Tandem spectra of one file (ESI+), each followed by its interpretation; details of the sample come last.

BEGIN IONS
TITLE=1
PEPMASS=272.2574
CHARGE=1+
255.2313 100 C16H31O2+ (NH3 lost)
272.2579 96 C16H34NO2+ precursor
254.2473 26 C16H32NO+ (H2O lost)
95.0854 15 C7H11+
109.1010 12 C8H13+
211.2056 11 C14H27O+ (C2H7NO lost)
123.1167 7 C9H15+
111.1166 5 C8H15+
122.0680 5
97.1009 5 C7H13+
254.2827 4
137.1323 4
121.0645 3
244.2634 3
END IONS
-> [M+H]+ of C16H33NO2. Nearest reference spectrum Myristoyl Ethanolamide, CCCCCCCCCCCCCC(=O)NCCO; the fit is partial, so an isomer is as likely. Chain, branch and double-bond positions are not determined. Belongs to Organic nitrogen compounds / Organonitrogen compounds. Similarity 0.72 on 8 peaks. RT = 1014 s

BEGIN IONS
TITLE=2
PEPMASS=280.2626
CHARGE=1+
280.2632 100 C18H34NO+ precursor
263.2369 61 C18H31O+ (NH3 lost)
245.2261 44 C18H29+ (H2O + NH3 lost)
109.1011 9 C8H13+
95.0856 8 C7H11+
149.1325 6 C11H17+
123.1167 6 C9H15+
165.1636 5 C12H21+
179.1794 5 C13H23+
114.0913 5 C6H12NO+
135.1167 5 C10H15+
128.1068 5 C7H14NO+
161.1323 5
121.1012 5 C9H13+
151.1481 4 C11H19+
163.1481 4 C12H19+
142.1225 4 C8H16NO+
175.1480 4
END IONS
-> Ion formula C18H34NO+; adduct and structure open. Likely class: Fatty Acyls. RT = 1020 s

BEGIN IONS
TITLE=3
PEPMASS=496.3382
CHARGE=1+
184.0732 100 C5H15NO4P+
104.1070 58 C5H14NO+
496.3398 21 C24H51NO7P+ precursor
478.3291 11 C24H49NO6P+ (H2O lost)
313.2733 4
END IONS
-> [M+H]+ of LPC 16:0, C24H50NO7P (rule-based lipid annotation). The spectrum gives chain length, not branching or attachment site. RT = 1052 s

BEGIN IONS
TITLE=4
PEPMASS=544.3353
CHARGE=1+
146.9816 100 C2H5NaO4P+
485.2632 72 C23H43NaO7P+ (C3H9N lost)
339.2889 54 C21H39O3+
544.3362 13 C26H52NNaO7P+ precursor
361.2706 5 C21H38NaO3+
184.0732 4
END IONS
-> Ion C26H52NNaO7P+, likely [M+Na]+ of C26H52NO7P; structure open. Likely class: Glycerophospholipids. RT = 1054 s

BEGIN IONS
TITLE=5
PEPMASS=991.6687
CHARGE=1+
496.3397 100
184.0732 87 C5H15NO4P+
104.1070 68 C5H14NO+
478.3293 19
END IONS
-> Ion formula C48H101N2O14P2+; adduct and structure open. Likely class: Glycerophospholipids. RT = 1075 s

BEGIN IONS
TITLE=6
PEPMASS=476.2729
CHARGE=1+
433.2318 100 C19H39NaO7P+ (C2H5N lost)
313.2734 21 C19H37O3+
415.2218 15 C19H37NaO6P+ (C2H7NO lost)
120.9660 6
195.0026 6 C3H9NaO6P+
353.2658 3 C19H38NaO4+
END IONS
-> LPE 16:0, C21H44NO7P, [M+Na]+ (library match). Belongs to lysophosphatidylethanolamine. RT = 1105 s

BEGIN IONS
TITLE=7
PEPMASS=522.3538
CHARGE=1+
184.0731 100 C5H15NO4P+
104.1070 50 C5H14NO+
522.3554 17 C26H53NO7P+ precursor
504.3446 9 C26H51NO6P+ (H2O lost)
END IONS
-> [M+H]+ of LPC 18:1, C26H52NO7P (rule-based lipid annotation). RT = 1109 s

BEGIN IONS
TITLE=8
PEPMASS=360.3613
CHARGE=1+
360.3622 100 C25H46N+ precursor
119.0855 84 C9H11+
240.2684 24 C16H34N+
242.2841 4 C16H36N+
END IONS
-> Ion C25H46N+, likely [M]+ of C25H46N; structure open. Likely class: Benzene and substituted derivatives. RT = 1112 s.
Chance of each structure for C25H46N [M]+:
  (4-ethylphenyl)methyl-dimethyl-tetradecylazanium, CCCCCCCCCCCCCC[N+](C)(C)Cc1ccc(CC)cc1: 60%
  not listed: 40%

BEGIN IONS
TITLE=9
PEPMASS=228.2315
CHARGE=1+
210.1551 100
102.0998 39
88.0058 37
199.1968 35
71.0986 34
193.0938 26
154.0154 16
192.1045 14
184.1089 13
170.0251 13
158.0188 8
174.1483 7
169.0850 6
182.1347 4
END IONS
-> No annotation. RT = 1115 s

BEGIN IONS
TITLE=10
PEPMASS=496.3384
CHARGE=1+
184.0730 100 C5H15NO4P+
104.1069 46 C5H14NO+
496.3393 16 C24H51NO7P+ precursor
478.3286 8 C24H49NO6P+ (H2O lost)
313.2733 3
END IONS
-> [M+H]+ of LPC 16:0, C24H50NO7P (rule-based lipid annotation). The spectrum gives chain length, not branching or attachment site. RT = 1115 s

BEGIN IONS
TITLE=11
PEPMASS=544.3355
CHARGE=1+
485.2632 100 C23H43NaO7P+ (C3H9N lost)
104.1069 55 C5H14NO+
146.9816 11 C2H5NaO4P+
544.3365 7 C26H52NNaO7P+ precursor
339.2889 5 C21H39O3+
END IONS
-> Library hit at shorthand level: LPC 18:1 | C26H52NO7P | [M+Na]+. The chain is known only by its carbons and double bonds. (lysophosphatidylcholine). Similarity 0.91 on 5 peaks. RT = 1118 s

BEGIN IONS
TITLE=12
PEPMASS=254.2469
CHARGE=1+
254.2477 100 C16H32NO+ precursor
219.2106 40 C16H27+ (H2O + NH3 lost)
237.2211 33 C16H29O+ (NH3 lost)
135.1168 13 C10H15+
97.1013 12 C7H13+
114.0914 12 C6H12NO+
149.1325 11
128.1069 9 C7H14NO+
121.1012 8 C9H13+
163.1481 8
95.0856 7 C7H11+
109.1012 7 C8H13+
123.1168 7 C9H15+
100.0757 7 C5H10NO+
142.1226 6 C8H16NO+
111.1169 6 C8H15+
125.0961 5 C8H13O+
111.0805 5 C7H11O+
END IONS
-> Ion C16H32NO+, likely [M+H]+ of C16H31NO; structure open. Likely class: Fatty Acyls. RT = 1138 s

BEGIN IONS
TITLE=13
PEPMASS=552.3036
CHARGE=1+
389.3049 100 C25H41O3+
509.2633 87 C25H43NaO7P+ (C2H5N lost)
164.0081 82 C2H8NNaO4P+
120.9661 68
411.2855 55 C25H40NaO3+
552.3047 7 C27H48NNaO7P+ precursor
145.9976 7 C2H6NNaO3P+
195.0026 6 C3H9NaO6P+
491.2527 3
END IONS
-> Lipid LPE 22:4 (C27H48NO7P, [M+Na]+); chains and positions are not fixed. RT = 1139 s

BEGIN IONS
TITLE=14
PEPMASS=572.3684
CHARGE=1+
184.0731 100 C5H15NO4P+
104.1069 52 C5H14NO+
572.3705 12 C30H55NO7P+ precursor
554.3593 8 C30H53NO6P+ (H2O lost)
END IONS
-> LPC 22:4, C30H54NO7P, [M+H]+; lysophosphatidylcholine by its class-specific fragments. RT = 1140 s

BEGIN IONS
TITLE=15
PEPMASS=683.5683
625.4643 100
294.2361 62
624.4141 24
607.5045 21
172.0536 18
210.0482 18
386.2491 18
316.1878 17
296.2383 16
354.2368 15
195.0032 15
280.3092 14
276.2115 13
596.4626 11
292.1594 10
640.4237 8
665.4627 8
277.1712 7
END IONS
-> Not annotated. RT = 1194 s

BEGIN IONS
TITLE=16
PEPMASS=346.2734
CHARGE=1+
346.2742 100 C22H36NO2+ precursor
119.0859 27 C9H11+
121.1009 23 C9H13+
93.0695 21 C7H9+
133.1013 19 C10H13+
131.0854 17 C10H11+
108.0442 17 C6H6NO+
109.1007 15 C8H13+
159.1187 14
205.0605 14
106.9023 13
104.0641 12
336.2889 11
97.0312 11
90.0549 11 C3H8NO2+
END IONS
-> Ion formula C22H36NO2+; adduct and structure open. RT = 1199 s.
Chance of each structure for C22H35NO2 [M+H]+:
  Himbacine, CC1OC(=O)C2CC3CCCCC3C(C=CC3CCCC(C)N3C)C12: 23%
  Dihydroatisine, C=C1C2CCC3(CCC4C5(C)CCCC4(CN(CCO)C5)C3C2)C1O: 14%
  not listed: 63%

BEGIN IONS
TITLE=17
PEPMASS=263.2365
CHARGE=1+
263.2368 100 C18H31O+ precursor
245.2260 23 C18H29+ (H2O lost)
95.0855 13 C7H11+
109.1012 13 C8H13+
123.1167 9 C9H15+
137.1323 5 C10H17+
121.1011 4 C9H13+
149.1324 4 C11H17+
165.1636 4 C12H21+ (C6H10O lost)
161.1323 4 C12H17+
163.1479 4 C12H19+
135.1167 4 C10H15+
133.1011 4 C10H13+
147.1167 4 C11H15+
175.1480 4 C13H19+ (C5H12O lost)
151.1480 3 C11H19+
107.0855 2 C8H11+
189.1635 2 C14H21+ (C4H10O lost)
END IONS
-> Ion formula C18H31O+; adduct and structure open. Likely class: Fatty Acyls. RT = 1228 s

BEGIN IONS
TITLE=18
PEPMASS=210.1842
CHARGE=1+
210.1851 100 C13H24NO+ precursor
193.1587 43 C13H21O+ (NH3 lost)
175.1481 33 C13H19+ (H2O + NH3 lost)
95.0856 8 C7H11+
109.1012 8 C8H13+
114.0913 5 C6H12NO+ (C7H12 lost)
151.1481 5 C11H19+ (C2H5NO lost)
128.1069 4 C7H14NO+ (C6H10 lost)
133.1012 3 C10H13+ (C3H11NO lost)
119.0855 3
147.1168 3 C11H15+ (C2H9NO lost)
135.1168 2 C10H15+ (C3H9NO lost)
149.1325 2 C11H17+ (C2H7NO lost)
100.0757 2 C5H10NO+
111.0805 2
121.1012 1
END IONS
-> Ion formula C13H24NO+; adduct and structure open. RT = 1234 s

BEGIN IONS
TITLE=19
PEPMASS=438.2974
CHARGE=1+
266.2841 100 C18H36N+
284.2947 44 C18H38NO+
420.2869 19 C21H43NO5P+ (H2O lost)
438.2977 18 C21H45NO6P+ precursor
364.2607 12 C18H39NO4P+ (C3H6O2 lost)
155.0103 3 C3H8O5P+
END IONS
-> LPE O-16:1, C21H44NO6P, [M+H]+ (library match). Double-bond position and branching are not determined. (ether lysophosphatidylethanolamine). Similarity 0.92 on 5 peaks. RT = 1235 s

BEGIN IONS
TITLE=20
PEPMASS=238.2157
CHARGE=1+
238.2163 100 C15H28NO+ precursor
203.1792 56 C15H23+ (H2O + NH3 lost)
221.1898 51 C15H25O+ (NH3 lost)
220.0884 15
207.0568 15
109.1011 14 C8H13+
123.1167 13 C9H15+
121.1011 12 C9H13+
95.0855 11 C7H11+
179.0619 10
142.1225 8 C8H16NO+ (C7H12 lost)
125.0151 8
147.1167 7
128.1068 7 C7H14NO+
137.1323 7 C10H17+
114.0912 6 C6H12NO+
156.1382 6 C9H18NO+ (C6H10 lost)
179.1793 6 C13H23+ (C2H5NO lost)
END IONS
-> Ion formula C15H28NO+; adduct and structure open. RT = 1244 s

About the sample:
Organism or sample type: Mus musculus
Instrument: LTQ Orbitrap Velos
Preparation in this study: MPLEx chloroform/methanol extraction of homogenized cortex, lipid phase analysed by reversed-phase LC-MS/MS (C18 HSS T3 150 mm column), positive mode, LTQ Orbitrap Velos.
Sample: strain: C57BL/6J; treatment: mock (PBS); extract: MPLEx chloroform/methanol, lipid phase; method: LC-MS/MS lipidomics, positive mode, C18 150 mm; material: brain cortex; time: 4 days
Title: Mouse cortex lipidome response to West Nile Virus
